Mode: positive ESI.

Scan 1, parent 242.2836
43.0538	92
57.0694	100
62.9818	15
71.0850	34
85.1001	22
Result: Composition C16H36N+; not identified further. Class: Organonitrogen compounds. Confidence 1.00. Retention time: 309 s.
Annotated peaks: 43.0538 C3H7+; 57.0694 C4H9+; 71.0850 C5H11+; 85.1001 C6H13+

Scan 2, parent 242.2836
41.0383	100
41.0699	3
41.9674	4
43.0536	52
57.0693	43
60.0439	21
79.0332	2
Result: Composition C16H36N+; not identified further. Class: Organonitrogen compounds. Confidence 1.00. Retention time: 312 s.
Annotated peaks: 41.0383 C3H5+; 43.0536 C3H7+; 57.0693 C4H9+

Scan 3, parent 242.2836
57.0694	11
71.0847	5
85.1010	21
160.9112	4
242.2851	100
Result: Composition C16H36N+; not identified further. Confidence 1.00. Retention time: 305 s.
Annotated peaks: 57.0694 C4H9+; 71.0847 C5H11+; 85.1010 C6H13+; 242.2851 precursor

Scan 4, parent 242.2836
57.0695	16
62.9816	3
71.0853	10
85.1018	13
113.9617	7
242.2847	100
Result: Composition C16H36N+; not identified further. Class: Organonitrogen compounds. Confidence 1.00. Retention time: 309 s.
Annotated peaks: 57.0695 C4H9+; 71.0853 C5H11+; 85.1018 C6H13+; 242.2847 precursor

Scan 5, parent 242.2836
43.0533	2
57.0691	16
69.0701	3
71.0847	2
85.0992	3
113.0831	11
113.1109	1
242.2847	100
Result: Composition C16H36N+; not identified further. Class: Organonitrogen compounds. Confidence 1.00. Retention time: 306 s.
Annotated peaks: 43.0533 C3H7+; 57.0691 C4H9+; 69.0701 C5H9+; 71.0847 C5H11+; 242.2847 precursor

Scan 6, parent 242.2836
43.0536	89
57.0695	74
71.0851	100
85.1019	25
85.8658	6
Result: Composition C16H36N+; not identified further. Class: Organonitrogen compounds. Confidence 1.00. Retention time: 312 s.
Annotated peaks: 43.0536 C3H7+; 57.0695 C4H9+; 71.0851 C5H11+; 85.1019 C6H13+

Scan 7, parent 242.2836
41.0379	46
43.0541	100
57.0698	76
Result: Composition C16H36N+; not identified further. Class: Organonitrogen compounds. Confidence 1.00. Retention time: 299 s.
Annotated peaks: 41.0379 C3H5+; 43.0541 C3H7+; 57.0698 C4H9+

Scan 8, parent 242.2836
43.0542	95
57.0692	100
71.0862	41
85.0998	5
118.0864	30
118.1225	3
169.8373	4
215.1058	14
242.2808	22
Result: Composition C16H36N+; not identified further. Class: Organonitrogen compounds. Confidence 1.00. Retention time: 301 s.
Annotated peaks: 43.0542 C3H7+; 57.0692 C4H9+; 71.0862 C5H11+; 85.0998 C6H13+; 242.2808 precursor

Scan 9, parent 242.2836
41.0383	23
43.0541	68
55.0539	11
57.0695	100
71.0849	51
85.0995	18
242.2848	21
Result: Composition C16H36N+; not identified further. Class: Organonitrogen compounds. Confidence 1.00. Retention time: 311 s.
Annotated peaks: 41.0383 C3H5+; 43.0541 C3H7+; 55.0539 C4H7+; 57.0695 C4H9+; 71.0849 C5H11+; 242.2848 precursor

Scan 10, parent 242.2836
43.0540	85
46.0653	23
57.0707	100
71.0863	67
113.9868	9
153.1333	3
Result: Composition C16H36N+; not identified further. Class: Organonitrogen compounds. Confidence 1.00. Retention time: 307 s.
Annotated peaks: 43.0540 C3H7+; 46.0653 C2H8N+; 57.0707 C4H9+; 71.0863 C5H11+

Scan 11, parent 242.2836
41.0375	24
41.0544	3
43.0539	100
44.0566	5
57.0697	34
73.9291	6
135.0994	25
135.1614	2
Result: Composition C16H36N+; not identified further. Class: Organonitrogen compounds. Confidence 1.00. Retention time: 303 s.
Annotated peaks: 41.0375 C3H5+; 43.0539 C3H7+; 57.0697 C4H9+

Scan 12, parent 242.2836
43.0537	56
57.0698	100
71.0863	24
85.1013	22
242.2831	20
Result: Composition C16H36N+; not identified further. Confidence 1.00. Retention time: 303 s.
Annotated peaks: 43.0537 C3H7+; 57.0698 C4H9+; 71.0863 C5H11+; 85.1013 C6H13+; 242.2831 precursor

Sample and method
Organism: Thapsia garganica
Preparation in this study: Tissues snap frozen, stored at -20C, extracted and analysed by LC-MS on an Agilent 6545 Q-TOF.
Data set: Thapsia Chemical Defense
Repository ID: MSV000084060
